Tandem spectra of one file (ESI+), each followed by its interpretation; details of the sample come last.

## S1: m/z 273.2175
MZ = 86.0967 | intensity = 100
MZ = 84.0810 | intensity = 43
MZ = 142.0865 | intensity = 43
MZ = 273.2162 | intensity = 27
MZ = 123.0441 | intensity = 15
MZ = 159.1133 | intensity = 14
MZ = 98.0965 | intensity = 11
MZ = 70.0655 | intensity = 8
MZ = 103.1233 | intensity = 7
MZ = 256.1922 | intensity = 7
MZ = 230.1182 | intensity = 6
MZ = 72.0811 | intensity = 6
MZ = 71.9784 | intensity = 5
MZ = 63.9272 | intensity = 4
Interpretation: C14H29N2O3+; most likely C14H28N2O3 as [M+H]+. No structure assigned. (p = 0.88). Observed at 1.1 min.
Fragment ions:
m/z 273.2162 C14H29N2O3+ (precursor)
m/z 159.1133 C7H15N2O2+
m/z 142.0865 C7H12NO2+
m/z 123.0441 C7H7O2+
m/z 103.1233 C5H15N2+
m/z 98.0965 C6H12N+
m/z 86.0967 C5H12N+
m/z 84.0810 C5H10N+
m/z 72.0811 C4H10N+
m/z 70.0655 C4H8N+

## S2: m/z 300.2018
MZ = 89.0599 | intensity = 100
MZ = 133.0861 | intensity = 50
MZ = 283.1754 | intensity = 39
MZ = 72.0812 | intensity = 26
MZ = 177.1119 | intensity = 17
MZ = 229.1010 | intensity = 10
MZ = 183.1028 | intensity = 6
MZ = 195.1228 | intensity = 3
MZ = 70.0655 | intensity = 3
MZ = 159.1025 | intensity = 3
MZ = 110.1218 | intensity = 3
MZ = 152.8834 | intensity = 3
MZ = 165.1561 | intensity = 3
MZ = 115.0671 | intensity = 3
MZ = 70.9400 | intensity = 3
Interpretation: The ion is C12H30NO7+. Likely class: Organooxygen compounds. (p = 1.00). Observed at 1.2 min.
Fragment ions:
m/z 283.1754 C12H27O7+ loss of NH3
m/z 133.0861 C6H13O3+
m/z 89.0599 C4H9O2+

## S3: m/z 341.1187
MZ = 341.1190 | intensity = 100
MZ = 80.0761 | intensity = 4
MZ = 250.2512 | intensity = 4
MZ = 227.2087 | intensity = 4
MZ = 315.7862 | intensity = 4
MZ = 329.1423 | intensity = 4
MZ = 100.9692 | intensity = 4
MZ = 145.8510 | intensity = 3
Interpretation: Unassigned. Observed at 1.5 min.

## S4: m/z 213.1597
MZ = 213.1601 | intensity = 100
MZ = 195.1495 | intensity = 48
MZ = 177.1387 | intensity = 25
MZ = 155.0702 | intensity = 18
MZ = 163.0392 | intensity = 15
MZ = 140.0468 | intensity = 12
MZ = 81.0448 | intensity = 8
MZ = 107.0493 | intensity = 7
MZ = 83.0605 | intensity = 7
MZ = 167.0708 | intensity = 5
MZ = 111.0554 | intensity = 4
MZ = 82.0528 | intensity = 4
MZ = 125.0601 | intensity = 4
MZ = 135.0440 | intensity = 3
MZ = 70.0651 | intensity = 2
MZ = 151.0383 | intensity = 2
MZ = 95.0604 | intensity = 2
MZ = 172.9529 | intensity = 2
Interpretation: C11H21N2O2+; most likely C11H20N2O2 as [M+H]+. No structure assigned. (p = 0.97). Observed at 1.8 min.
Fragment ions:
m/z 213.1601 C11H21N2O2+ (precursor)
m/z 195.1495 C11H19N2O+ loss of H2O
m/z 177.1387 C11H17N2+ loss of 2 H2O
m/z 125.0601 C7H9O2+ loss of C4H12N2
m/z 111.0554 C5H7N2O+
m/z 107.0493 C7H7O+
m/z 95.0604 C5H7N2+
m/z 83.0605 C4H7N2+
m/z 81.0448 C4H5N2+
m/z 70.0651 C4H8N+

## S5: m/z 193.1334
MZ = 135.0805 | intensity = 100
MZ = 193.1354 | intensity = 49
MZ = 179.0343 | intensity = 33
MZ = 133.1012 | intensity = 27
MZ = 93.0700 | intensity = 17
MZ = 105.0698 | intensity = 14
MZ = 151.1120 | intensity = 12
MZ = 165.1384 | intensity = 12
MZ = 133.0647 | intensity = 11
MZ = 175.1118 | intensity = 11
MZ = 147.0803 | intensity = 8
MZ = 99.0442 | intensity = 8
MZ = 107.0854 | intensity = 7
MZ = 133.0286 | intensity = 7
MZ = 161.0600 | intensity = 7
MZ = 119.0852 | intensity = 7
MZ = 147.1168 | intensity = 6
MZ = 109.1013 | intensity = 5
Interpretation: The ion is C11H17N2O+. (p = 0.99). Observed at 1.9 min.
Fragment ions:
m/z 193.1354 C11H17N2O+ (precursor)
m/z 165.1384 C10H17N2+ loss of CO
m/z 151.1120 C10H15O+ loss of CH2N2
m/z 147.0803 C10H11O+ loss of CH6N2
m/z 135.0805 C9H11O+ loss of C2H6N2
m/z 133.1012 C10H13+ loss of CH4N2O
m/z 133.0647 C9H9O+ loss of C2H8N2
m/z 119.0852 C9H11+ loss of C2H6N2O
m/z 109.1013 C8H13+ loss of C3H4N2O
m/z 107.0854 C8H11+ loss of C3H6N2O
m/z 105.0698 C8H9+ loss of C3H8N2O
m/z 93.0700 C7H9+

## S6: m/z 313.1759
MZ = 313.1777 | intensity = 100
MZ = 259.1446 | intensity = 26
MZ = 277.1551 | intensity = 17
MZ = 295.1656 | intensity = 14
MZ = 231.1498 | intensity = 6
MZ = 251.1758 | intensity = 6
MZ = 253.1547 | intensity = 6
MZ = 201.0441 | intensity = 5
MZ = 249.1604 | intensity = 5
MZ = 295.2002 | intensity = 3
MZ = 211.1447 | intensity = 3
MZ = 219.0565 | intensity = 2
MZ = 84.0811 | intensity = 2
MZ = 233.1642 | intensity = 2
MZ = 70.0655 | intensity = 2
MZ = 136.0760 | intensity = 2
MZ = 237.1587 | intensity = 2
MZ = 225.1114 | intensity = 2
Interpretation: C15H25N2O5+; most likely C15H24N2O5 as [M+H]+. No structure assigned. (p = 0.83). Observed at 2.1 min.
Fragment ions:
m/z 313.1777 C15H25N2O5+ (precursor)
m/z 295.1656 C15H23N2O4+ loss of H2O
m/z 277.1551 C15H21N2O3+ loss of 2 H2O
m/z 259.1446 C15H19N2O2+ loss of 3 H2O
m/z 253.1547 C13H21N2O3+ loss of C2H4O2
m/z 251.1758 C14H23N2O2+ loss of CH2O3
m/z 249.1604 C14H21N2O2+ loss of CH2O2 + H2O
m/z 233.1642 C14H21N2O+ loss of CH4O4
m/z 231.1498 C14H19N2O+ loss of CH6O4
m/z 225.1114 C12H17O4+ loss of C3H8N2O
m/z 211.1447 C11H19N2O2+
m/z 136.0760 C8H10NO+
m/z 84.0811 C5H10N+
m/z 70.0655 C4H8N+

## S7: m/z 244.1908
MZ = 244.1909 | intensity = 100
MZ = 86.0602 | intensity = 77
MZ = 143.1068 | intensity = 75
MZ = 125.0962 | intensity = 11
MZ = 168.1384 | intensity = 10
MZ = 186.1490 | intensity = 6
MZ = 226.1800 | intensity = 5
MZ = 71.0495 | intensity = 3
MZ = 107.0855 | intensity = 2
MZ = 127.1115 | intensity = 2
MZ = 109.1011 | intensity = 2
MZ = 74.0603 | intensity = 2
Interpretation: C13H26NO3+; most likely C13H25NO3 as [M+H]+. No structure assigned. (p = 0.85). Observed at 2.2 min.
Fragment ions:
m/z 244.1909 C13H26NO3+ (precursor)
m/z 226.1800 C13H24NO2+ loss of H2O
m/z 186.1490 C10H20NO2+ loss of C3H6O
m/z 168.1384 C10H18NO+ loss of C3H8O2
m/z 143.1068 C8H15O2+
m/z 125.0962 C8H13O+
m/z 86.0602 C4H8NO+

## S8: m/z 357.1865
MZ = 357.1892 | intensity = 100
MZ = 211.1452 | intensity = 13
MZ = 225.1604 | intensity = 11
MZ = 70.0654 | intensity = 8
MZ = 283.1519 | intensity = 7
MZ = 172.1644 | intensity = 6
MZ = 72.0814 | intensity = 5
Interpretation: Unassigned. Observed at 2.2 min.

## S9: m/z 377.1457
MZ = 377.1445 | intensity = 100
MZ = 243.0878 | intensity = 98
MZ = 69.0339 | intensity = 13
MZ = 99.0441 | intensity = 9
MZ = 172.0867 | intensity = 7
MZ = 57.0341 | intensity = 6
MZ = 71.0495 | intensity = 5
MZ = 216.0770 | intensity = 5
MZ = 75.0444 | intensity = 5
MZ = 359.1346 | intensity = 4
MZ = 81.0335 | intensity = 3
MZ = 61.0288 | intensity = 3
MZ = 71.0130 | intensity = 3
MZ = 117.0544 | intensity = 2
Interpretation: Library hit: Riboflavin; C17H20N4O6; [M+H]+; Cc1cc2nc3c(=O)[nH]c(=O)nc-3n(CC(O)C(O)C(O)CO)c2cc1C. Isomers are not excluded. Compound class: Organoheterocyclic compounds / Pteridines and derivatives. Observed at 2.3 min.
Fragment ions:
m/z 377.1445 C17H21N4O6+ (precursor)
m/z 359.1346 C17H19N4O5+ loss of H2O
m/z 243.0878 C12H11N4O2+ from *n1c2nc(=O)[nH]c(=O)c-2nc2cc(C)c(C)cc21
m/z 216.0770 C11H10N3O2+
m/z 172.0867 C10H10N3+
m/z 117.0544 C5H9O3+
m/z 99.0441 C5H7O2+
m/z 81.0335 C5H5O+
m/z 75.0444 C3H7O2+
m/z 71.0495 C4H7O+
m/z 71.0130 C3H3O2+
m/z 69.0339 C4H5O+
m/z 61.0288 C2H5O2+
m/z 57.0341 C3H5O+

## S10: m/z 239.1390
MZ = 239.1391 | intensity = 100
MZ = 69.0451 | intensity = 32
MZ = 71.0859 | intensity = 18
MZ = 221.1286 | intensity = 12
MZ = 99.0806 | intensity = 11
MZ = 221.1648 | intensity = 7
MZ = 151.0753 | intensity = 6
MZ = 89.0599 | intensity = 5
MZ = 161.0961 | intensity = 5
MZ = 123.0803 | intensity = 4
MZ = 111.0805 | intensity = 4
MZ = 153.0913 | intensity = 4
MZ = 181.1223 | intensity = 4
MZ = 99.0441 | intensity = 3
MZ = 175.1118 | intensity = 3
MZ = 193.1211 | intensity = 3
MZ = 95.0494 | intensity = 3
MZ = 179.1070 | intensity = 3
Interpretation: Ion formula probably C12H19N2O3+. Another ion of the same compound would help confirm this. (p = 0.83). Observed at 2.4 min.
Fragment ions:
m/z 239.1391 C12H19N2O3+ (precursor)
m/z 221.1286 C12H17N2O2+ loss of H2O
m/z 181.1223 C11H17O2+ loss of CH2N2O
m/z 179.1070 C11H15O2+ loss of CH4N2O
m/z 161.0961 C11H13O+ loss of CH6N2O2
m/z 153.0913 C9H13O2+ loss of C3H6N2O
m/z 151.0753 C9H11O2+ loss of C3H8N2O
m/z 123.0803 C8H11O+
m/z 111.0805 C7H11O+
m/z 99.0806 C6H11O+
m/z 99.0441 C5H7O2+
m/z 95.0494 C6H7O+
m/z 71.0859 C5H11+
m/z 69.0451 C3H5N2+

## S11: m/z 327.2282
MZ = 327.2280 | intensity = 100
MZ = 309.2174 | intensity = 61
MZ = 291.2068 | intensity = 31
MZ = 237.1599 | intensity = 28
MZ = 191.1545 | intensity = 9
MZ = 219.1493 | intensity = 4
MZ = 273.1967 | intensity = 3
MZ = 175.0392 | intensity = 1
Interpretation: Ion formula probably C17H31N2O4+. (p = 0.70). Observed at 2.6 min.
Fragment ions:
m/z 327.2280 C17H31N2O4+ (precursor)
m/z 309.2174 C17H29N2O3+ loss of H2O
m/z 291.2068 C17H27N2O2+ loss of 2 H2O
m/z 273.1967 C17H25N2O+ loss of 3 H2O
m/z 237.1599 C13H21N2O2+ loss of C4H10O2
m/z 191.1545 C12H19N2+

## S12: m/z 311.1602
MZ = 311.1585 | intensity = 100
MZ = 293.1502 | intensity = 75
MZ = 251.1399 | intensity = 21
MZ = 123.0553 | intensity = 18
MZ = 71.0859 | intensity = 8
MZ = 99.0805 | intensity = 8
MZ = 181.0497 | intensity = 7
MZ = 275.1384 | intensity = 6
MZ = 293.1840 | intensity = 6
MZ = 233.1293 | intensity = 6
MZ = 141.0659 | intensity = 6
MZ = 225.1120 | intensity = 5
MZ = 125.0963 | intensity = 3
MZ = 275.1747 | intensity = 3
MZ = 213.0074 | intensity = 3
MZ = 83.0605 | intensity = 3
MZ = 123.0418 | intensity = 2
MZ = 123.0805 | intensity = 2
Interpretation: No confident match or formula. Observed at 2.6 min.

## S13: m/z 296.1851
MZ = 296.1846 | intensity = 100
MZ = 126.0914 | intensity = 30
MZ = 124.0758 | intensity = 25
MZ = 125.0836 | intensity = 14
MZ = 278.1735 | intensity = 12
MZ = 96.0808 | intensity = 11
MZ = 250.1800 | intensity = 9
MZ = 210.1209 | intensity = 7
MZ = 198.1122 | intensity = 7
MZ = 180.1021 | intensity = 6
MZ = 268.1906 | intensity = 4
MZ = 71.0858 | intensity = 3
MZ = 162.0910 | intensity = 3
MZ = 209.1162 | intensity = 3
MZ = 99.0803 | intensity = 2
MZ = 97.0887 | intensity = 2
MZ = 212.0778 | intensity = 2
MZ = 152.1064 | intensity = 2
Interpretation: The ion is C16H26NO4+. (p = 0.99). Observed at 2.7 min.
Fragment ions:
m/z 296.1846 C16H26NO4+ (precursor)
m/z 268.1906 C15H26NO3+ loss of CO
m/z 250.1800 C15H24NO2+ loss of CH2O2
m/z 198.1122 C10H16NO3+ loss of C6H10O
m/z 180.1021 C10H14NO2+
m/z 162.0910 C10H12NO+
m/z 152.1064 C9H14NO+
m/z 126.0914 C7H12NO+
m/z 124.0758 C7H10NO+
m/z 99.0803 C6H11O+
m/z 96.0808 C6H10N+
m/z 71.0858 C5H11+

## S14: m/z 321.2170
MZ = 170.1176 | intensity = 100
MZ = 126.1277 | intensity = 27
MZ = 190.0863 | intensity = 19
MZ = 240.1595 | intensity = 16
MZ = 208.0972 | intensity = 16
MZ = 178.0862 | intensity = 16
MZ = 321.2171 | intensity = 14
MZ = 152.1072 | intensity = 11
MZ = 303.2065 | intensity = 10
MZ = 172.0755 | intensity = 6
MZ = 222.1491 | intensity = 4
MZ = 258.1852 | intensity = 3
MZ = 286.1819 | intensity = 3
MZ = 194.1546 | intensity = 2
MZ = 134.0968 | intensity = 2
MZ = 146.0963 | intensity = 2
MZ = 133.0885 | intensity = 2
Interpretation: Ion formula probably C18H29N2O3+. (p = 0.51). Observed at 2.8 min.
Fragment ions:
m/z 321.2171 C18H29N2O3+ (precursor)
m/z 303.2065 C18H27N2O2+ loss of H2O
m/z 240.1595 C13H22NO3+ loss of C5H7N
m/z 222.1491 C13H20NO2+ loss of C5H9NO
m/z 208.0972 C11H14NO3+
m/z 190.0863 C11H12NO2+
m/z 178.0862 C10H12NO2+
m/z 172.0755 C11H10NO+
m/z 170.1176 C9H16NO2+
m/z 152.1072 C9H14NO+
m/z 126.1277 C8H16N+

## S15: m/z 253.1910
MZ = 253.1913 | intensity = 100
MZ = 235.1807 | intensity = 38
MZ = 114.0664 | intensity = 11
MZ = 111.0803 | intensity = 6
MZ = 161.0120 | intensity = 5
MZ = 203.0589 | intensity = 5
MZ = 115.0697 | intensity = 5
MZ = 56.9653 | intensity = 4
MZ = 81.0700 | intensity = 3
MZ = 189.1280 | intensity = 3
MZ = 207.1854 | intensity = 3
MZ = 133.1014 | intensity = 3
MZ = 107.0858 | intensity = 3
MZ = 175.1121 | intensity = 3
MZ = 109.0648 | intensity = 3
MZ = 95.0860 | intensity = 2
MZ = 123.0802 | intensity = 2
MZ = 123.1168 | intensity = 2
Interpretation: Ion formula probably C14H25N2O2+. (p = 0.88). Observed at 2.8 min.
Fragment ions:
m/z 253.1913 C14H25N2O2+ (precursor)
m/z 235.1807 C14H23N2O+ loss of H2O
m/z 207.1854 C13H23N2+ loss of CH2O2
m/z 189.1280 C13H17O+ loss of CH8N2O
m/z 175.1121 C12H15O+ loss of C2H10N2O
m/z 133.1014 C10H13+
m/z 123.1168 C9H15+
m/z 123.0802 C8H11O+
m/z 111.0803 C7H11O+
m/z 109.0648 C7H9O+
m/z 107.0858 C8H11+
m/z 95.0860 C7H11+
m/z 81.0700 C6H9+

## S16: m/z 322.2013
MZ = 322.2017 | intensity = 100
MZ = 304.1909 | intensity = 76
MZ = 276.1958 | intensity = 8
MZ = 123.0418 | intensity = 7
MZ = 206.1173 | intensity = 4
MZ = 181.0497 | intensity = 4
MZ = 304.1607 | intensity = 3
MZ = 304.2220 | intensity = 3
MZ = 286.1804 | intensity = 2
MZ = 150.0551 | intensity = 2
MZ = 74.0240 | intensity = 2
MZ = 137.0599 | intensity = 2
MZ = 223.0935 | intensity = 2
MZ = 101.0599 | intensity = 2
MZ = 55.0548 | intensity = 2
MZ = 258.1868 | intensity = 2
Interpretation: C18H28NO4+; most likely C18H27NO4 as [M+H]+. No structure assigned. (p = 0.72). Observed at 2.9 min.
Fragment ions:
m/z 322.2017 C18H28NO4+ (precursor)
m/z 304.1909 C18H26NO3+ loss of H2O
m/z 276.1958 C17H26NO2+ loss of CH2O2
m/z 206.1173 C12H16NO2+
m/z 181.0497 C9H9O4+
Candidates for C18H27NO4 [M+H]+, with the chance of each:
7-[5-[(E)-3-oxooct-1-enyl]-1,3-oxazol-4-yl]heptanoic acid, CCCCCC(=O)C=Cc1ocnc1CCCCCCC(=O)O: 5%
4-(10-carboxydecylamino)benzoic acid, O=C(O)CCCCCCCCCCNc1ccc(C(=O)O)cc1: 5%
not listed: 90%

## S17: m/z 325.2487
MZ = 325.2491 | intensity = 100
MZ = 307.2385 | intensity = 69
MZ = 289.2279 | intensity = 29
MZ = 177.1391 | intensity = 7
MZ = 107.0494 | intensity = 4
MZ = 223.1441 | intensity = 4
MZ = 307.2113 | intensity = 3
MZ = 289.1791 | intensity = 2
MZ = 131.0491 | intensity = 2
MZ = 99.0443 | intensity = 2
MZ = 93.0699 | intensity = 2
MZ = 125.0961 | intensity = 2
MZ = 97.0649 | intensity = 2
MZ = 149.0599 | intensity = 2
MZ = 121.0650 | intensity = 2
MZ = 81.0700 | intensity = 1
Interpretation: C18H33N2O3+; most likely C18H32N2O3 as [M+H]+. No structure assigned. (p = 0.74). Observed at 3.4 min.
Fragment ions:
m/z 325.2491 C18H33N2O3+ (precursor)
m/z 307.2385 C18H31N2O2+ loss of H2O
m/z 289.2279 C18H29N2O+ loss of 2 H2O
m/z 223.1441 C12H19N2O2+
m/z 177.1391 C11H17N2+
m/z 107.0494 C7H7O+

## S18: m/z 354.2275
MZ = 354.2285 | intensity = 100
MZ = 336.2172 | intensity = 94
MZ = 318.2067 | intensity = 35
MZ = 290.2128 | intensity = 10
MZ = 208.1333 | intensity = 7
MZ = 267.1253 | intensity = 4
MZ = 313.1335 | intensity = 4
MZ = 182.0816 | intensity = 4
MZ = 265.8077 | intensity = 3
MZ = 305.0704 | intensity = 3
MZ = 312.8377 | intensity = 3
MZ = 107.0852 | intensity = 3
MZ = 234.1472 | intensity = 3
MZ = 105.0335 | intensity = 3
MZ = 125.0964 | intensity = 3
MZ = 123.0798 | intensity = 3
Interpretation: C19H32NO5+; most likely C19H31NO5 as [M+H]+. No structure assigned. (p = 0.87). Observed at 3.6 min.
Fragment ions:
m/z 354.2285 C19H32NO5+ (precursor)
m/z 336.2172 C19H30NO4+ loss of H2O
m/z 318.2067 C19H28NO3+ loss of 2 H2O
m/z 208.1333 C12H18NO2+
m/z 182.0816 C9H12NO3+

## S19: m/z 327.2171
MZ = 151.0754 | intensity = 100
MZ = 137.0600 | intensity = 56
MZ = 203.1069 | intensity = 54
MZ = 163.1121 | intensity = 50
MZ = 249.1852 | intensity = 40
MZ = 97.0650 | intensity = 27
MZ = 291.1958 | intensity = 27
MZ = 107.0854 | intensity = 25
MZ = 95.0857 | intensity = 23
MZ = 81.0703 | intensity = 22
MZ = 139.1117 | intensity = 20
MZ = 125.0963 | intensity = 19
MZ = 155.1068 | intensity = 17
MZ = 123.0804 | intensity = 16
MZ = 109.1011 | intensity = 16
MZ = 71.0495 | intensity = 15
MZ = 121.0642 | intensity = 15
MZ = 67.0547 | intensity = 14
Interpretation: The ion is C18H31O5+. (p = 0.91). Observed at 3.7 min.
Fragment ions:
m/z 291.1958 C18H27O3+ loss of 2 H2O
m/z 249.1852 C16H25O2+ loss of C2H6O3
m/z 163.1121 C11H15O+
m/z 155.1068 C9H15O2+
m/z 151.0754 C9H11O2+
m/z 139.1117 C9H15O+
m/z 137.0600 C8H9O2+
m/z 125.0963 C8H13O+
m/z 123.0804 C8H11O+
m/z 121.0642 C8H9O+
m/z 109.1011 C8H13+
m/z 107.0854 C8H11+
m/z 97.0650 C6H9O+
m/z 95.0857 C7H11+
m/z 81.0703 C6H9+
m/z 71.0495 C4H7O+
m/z 67.0547 C5H7+
Candidates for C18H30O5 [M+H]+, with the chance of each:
CC1CCC2C(C)C(CCCO)OC3OC4(C)CCC1C32OO4: 14%
not listed: 86%

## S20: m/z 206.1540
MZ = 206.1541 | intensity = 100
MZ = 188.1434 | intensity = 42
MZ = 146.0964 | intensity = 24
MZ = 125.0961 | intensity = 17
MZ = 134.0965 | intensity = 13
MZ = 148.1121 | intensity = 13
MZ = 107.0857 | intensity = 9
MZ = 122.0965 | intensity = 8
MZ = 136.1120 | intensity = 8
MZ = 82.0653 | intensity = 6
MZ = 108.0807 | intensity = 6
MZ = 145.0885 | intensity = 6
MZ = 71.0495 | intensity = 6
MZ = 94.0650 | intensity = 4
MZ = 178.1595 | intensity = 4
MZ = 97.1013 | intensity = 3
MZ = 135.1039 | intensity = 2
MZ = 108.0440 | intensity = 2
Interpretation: The ion is C13H20NO+. (p = 0.98). Observed at 3.7 min.
Fragment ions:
m/z 206.1541 C13H20NO+ (precursor)
m/z 188.1434 C13H18N+ loss of H2O
m/z 178.1595 C12H20N+ loss of CO
m/z 148.1121 C10H14N+ loss of C3H6O
m/z 146.0964 C10H12N+ loss of C3H8O
m/z 145.0885 C10H11N+•
m/z 136.1120 C9H14N+ loss of C4H6O
m/z 134.0965 C9H12N+ loss of C4H8O
m/z 125.0961 C8H13O+ loss of C5H7N
m/z 122.0965 C8H12N+ loss of C5H8O
m/z 108.0807 C7H10N+ loss of C6H10O
m/z 108.0440 C6H6NO+ loss of C7H14
m/z 107.0857 C8H11+ loss of C5H9NO
m/z 97.1013 C7H13+
m/z 94.0650 C6H8N+
m/z 82.0653 C5H8N+
m/z 71.0495 C4H7O+

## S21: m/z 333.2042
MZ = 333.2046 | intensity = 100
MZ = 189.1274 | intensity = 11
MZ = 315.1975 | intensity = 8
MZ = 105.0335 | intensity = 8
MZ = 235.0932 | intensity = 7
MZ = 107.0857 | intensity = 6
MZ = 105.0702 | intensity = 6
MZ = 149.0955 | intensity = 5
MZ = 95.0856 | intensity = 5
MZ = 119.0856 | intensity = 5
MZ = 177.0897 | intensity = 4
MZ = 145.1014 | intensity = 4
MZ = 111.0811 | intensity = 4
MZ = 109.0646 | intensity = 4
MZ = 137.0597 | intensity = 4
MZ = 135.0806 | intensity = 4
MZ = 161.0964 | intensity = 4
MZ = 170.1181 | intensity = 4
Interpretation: The ion is C18H30NaO4+. Another ion of the same compound would help confirm this. (p = 0.94). Observed at 3.7 min.
Fragment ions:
m/z 333.2046 C18H30NaO4+ (precursor)
m/z 189.1274 C13H17O+
m/z 177.0897 C9H14NaO2+
m/z 161.0964 C11H13O+
m/z 149.0955 C10H13O+
m/z 145.1014 C11H13+
m/z 137.0597 C8H9O2+
m/z 135.0806 C9H11O+
m/z 119.0856 C9H11+
m/z 111.0811 C7H11O+
m/z 109.0646 C7H9O+
m/z 107.0857 C8H11+
m/z 105.0702 C8H9+
m/z 105.0335 C7H5O+
m/z 95.0856 C7H11+

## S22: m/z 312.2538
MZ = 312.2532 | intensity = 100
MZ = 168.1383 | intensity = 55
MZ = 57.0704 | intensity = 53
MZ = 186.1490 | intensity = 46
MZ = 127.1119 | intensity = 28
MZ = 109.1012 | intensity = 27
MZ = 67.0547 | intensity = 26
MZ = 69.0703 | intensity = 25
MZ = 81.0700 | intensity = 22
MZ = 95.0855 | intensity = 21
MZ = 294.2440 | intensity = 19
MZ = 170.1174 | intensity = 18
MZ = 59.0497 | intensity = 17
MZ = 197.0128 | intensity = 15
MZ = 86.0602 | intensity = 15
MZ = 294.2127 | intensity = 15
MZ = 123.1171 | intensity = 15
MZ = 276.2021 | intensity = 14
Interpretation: The ion is C18H34NO3+. (p = 1.00). Observed at 3.8 min.
Fragment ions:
m/z 312.2532 C18H34NO3+ (precursor)
m/z 294.2440 C18H32NO2+ loss of H2O
m/z 186.1490 C10H20NO2+
m/z 170.1174 C9H16NO2+
m/z 168.1383 C10H18NO+
m/z 127.1119 C8H15O+
m/z 123.1171 C9H15+
m/z 109.1012 C8H13+
m/z 95.0855 C7H11+
m/z 86.0602 C4H8NO+
m/z 81.0700 C6H9+
m/z 69.0703 C5H9+
m/z 67.0547 C5H7+
m/z 59.0497 C3H7O+
m/z 57.0704 C4H9+

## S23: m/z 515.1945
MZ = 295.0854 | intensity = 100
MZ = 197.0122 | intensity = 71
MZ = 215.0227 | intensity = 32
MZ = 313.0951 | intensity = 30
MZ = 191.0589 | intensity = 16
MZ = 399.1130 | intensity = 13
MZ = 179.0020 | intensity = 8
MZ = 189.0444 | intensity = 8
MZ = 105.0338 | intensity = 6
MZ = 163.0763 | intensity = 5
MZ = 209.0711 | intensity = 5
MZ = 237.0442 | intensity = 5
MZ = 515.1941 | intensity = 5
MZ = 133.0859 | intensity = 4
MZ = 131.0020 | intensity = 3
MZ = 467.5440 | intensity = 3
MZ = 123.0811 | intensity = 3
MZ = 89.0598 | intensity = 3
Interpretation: No annotation. Observed at 3.8 min.

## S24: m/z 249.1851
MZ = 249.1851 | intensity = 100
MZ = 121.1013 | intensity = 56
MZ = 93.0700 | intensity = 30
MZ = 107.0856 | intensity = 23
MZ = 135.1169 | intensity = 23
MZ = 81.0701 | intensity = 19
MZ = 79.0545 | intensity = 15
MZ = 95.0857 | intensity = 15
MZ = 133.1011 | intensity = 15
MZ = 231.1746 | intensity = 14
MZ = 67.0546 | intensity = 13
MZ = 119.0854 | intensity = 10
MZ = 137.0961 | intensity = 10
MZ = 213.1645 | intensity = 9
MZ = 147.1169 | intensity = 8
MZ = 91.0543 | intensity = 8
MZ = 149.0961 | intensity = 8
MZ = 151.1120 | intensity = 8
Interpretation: The ion is C16H25O2+. (p = 1.00). Observed at 4.0 min.
Fragment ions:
m/z 249.1851 C16H25O2+ (precursor)
m/z 231.1746 C16H23O+ loss of H2O
m/z 213.1645 C16H21+ loss of 2 H2O
m/z 151.1120 C10H15O+ loss of C6H10O
m/z 149.0961 C10H13O+
m/z 147.1169 C11H15+
m/z 137.0961 C9H13O+
m/z 135.1169 C10H15+
m/z 133.1011 C10H13+
m/z 121.1013 C9H13+
m/z 119.0854 C9H11+
m/z 107.0856 C8H11+
m/z 95.0857 C7H11+
m/z 93.0700 C7H9+
m/z 91.0543 C7H7+
m/z 81.0701 C6H9+
m/z 79.0545 C6H7+
m/z 67.0546 C5H7+

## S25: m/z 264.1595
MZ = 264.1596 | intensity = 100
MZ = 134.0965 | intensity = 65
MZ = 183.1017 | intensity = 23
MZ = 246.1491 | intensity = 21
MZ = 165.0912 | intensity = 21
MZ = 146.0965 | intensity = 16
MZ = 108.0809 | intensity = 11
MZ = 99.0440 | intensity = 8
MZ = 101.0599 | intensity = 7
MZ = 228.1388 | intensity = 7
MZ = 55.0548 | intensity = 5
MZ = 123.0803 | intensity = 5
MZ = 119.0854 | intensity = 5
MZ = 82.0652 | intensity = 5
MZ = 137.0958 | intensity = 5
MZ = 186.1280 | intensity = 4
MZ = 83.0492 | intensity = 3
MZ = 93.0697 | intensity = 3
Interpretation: The ion is C15H22NO3+. (p = 0.99). Observed at 4.0 min.
Fragment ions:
m/z 264.1596 C15H22NO3+ (precursor)
m/z 246.1491 C15H20NO2+ loss of H2O
m/z 228.1388 C15H18NO+ loss of 2 H2O
m/z 186.1280 C13H16N+ loss of C2H6O3
m/z 183.1017 C10H15O3+ loss of C5H7N
m/z 165.0912 C10H13O2+ loss of C5H9NO
m/z 146.0965 C10H12N+
m/z 137.0958 C9H13O+
m/z 134.0965 C9H12N+
m/z 123.0803 C8H11O+
m/z 119.0854 C9H11+
m/z 108.0809 C7H10N+
m/z 101.0599 C5H9O2+
m/z 99.0440 C5H7O2+
m/z 93.0697 C7H9+
m/z 83.0492 C5H7O+
m/z 82.0652 C5H8N+
m/z 55.0548 C4H7+

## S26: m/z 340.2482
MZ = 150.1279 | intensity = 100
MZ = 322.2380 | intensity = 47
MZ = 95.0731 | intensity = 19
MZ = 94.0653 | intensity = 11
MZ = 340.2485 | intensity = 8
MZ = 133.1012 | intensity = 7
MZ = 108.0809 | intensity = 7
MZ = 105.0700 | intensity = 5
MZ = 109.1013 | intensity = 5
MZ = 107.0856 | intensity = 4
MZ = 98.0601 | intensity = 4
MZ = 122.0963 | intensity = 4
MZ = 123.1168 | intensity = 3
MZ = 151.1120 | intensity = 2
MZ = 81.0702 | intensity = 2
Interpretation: C19H34NO4+; most likely C19H33NO4 as [M+H]+. No structure assigned. (p = 0.89). Observed at 4.0 min.
Fragment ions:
m/z 340.2485 C19H34NO4+ (precursor)
m/z 322.2380 C19H32NO3+ loss of H2O
m/z 150.1279 C10H16N+
m/z 133.1012 C10H13+
m/z 109.1013 C8H13+
m/z 108.0809 C7H10N+
m/z 107.0856 C8H11+
m/z 105.0700 C8H9+
m/z 94.0653 C6H8N+

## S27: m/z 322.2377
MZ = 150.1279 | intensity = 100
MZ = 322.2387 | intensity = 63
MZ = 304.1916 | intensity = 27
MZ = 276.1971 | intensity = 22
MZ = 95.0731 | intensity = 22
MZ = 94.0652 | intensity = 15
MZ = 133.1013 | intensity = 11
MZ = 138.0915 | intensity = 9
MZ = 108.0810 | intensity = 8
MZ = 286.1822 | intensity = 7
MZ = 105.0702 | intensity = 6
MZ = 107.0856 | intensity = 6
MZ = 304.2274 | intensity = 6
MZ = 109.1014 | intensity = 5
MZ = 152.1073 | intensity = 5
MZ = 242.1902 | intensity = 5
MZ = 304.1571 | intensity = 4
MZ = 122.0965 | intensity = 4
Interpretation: Ion formula probably C19H32NO3+. (p = 0.88). Observed at 4.0 min.
Fragment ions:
m/z 322.2387 C19H32NO3+ (precursor)
m/z 304.2274 C19H30NO2+ loss of H2O
m/z 242.1902 C17H24N+ loss of C2H8O3
m/z 152.1073 C9H14NO+
m/z 150.1279 C10H16N+
m/z 138.0915 C8H12NO+
m/z 133.1013 C10H13+
m/z 122.0965 C8H12N+
m/z 109.1014 C8H13+
m/z 108.0810 C7H10N+
m/z 107.0856 C8H11+
m/z 105.0702 C8H9+
m/z 94.0652 C6H8N+

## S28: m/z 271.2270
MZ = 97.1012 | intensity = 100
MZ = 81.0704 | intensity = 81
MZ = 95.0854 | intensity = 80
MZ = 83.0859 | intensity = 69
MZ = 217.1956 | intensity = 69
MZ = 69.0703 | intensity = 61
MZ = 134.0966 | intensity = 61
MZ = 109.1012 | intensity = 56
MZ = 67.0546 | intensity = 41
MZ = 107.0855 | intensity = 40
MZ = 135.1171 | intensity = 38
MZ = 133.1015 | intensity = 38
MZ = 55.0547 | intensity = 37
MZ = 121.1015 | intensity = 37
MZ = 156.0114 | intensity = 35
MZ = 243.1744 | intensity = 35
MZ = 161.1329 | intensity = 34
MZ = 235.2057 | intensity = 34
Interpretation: C16H31O3+; most likely C16H30O3 as [M+H]+. No structure assigned. (p = 0.82). Observed at 4.1 min.
Fragment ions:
m/z 235.2057 C16H27O+ loss of 2 H2O
m/z 217.1956 C16H25+ loss of 3 H2O
m/z 135.1171 C10H15+
m/z 133.1015 C10H13+
m/z 121.1015 C9H13+
m/z 109.1012 C8H13+
m/z 107.0855 C8H11+
m/z 97.1012 C7H13+
m/z 95.0854 C7H11+
m/z 83.0859 C6H11+
m/z 81.0704 C6H9+
m/z 69.0703 C5H9+
m/z 67.0546 C5H7+
m/z 55.0547 C4H7+

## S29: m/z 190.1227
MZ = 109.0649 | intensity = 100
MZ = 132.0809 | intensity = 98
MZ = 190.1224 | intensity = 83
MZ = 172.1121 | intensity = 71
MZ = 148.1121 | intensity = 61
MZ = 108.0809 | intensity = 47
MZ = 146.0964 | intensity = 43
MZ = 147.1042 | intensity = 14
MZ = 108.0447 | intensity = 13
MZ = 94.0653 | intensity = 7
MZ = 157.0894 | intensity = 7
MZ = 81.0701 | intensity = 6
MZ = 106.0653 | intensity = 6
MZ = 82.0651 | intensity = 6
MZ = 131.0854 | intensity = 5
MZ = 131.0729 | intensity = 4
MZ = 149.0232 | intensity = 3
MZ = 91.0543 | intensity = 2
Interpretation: C12H16NO+; most likely C12H15NO as [M+H]+. No structure assigned. (p = 0.86). Observed at 4.1 min.
Fragment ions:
m/z 190.1224 C12H16NO+ (precursor)
m/z 172.1121 C12H14N+ loss of H2O
m/z 148.1121 C10H14N+ loss of C2H2O
m/z 147.1042 C10H13N+•
m/z 146.0964 C10H12N+ loss of C2H4O
m/z 132.0809 C9H10N+ loss of C3H6O
m/z 131.0854 C10H11+ loss of C2H5NO
m/z 109.0649 C7H9O+ loss of C5H7N
m/z 108.0809 C7H10N+ loss of C5H6O
m/z 108.0447 C6H6NO+ loss of C6H10
m/z 106.0653 C7H8N+ loss of C5H8O
m/z 94.0653 C6H8N+ loss of C6H8O
m/z 82.0651 C5H8N+
m/z 81.0701 C6H9+

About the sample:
Source: Homo sapiens
Mass spectrometer: Q Exactive
Material: skin swab
Extract: ethanol-water (1:1)
Treatment: bacteriophage therapy with antibiotics
Method: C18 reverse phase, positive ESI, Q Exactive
Clinical group: Staphylococcus aureus device infection
Time: day 2
Study: Bacteriophage
Keywords: Bacteriophage, Bacteria, Infection, Swabs, Human, metabolomics
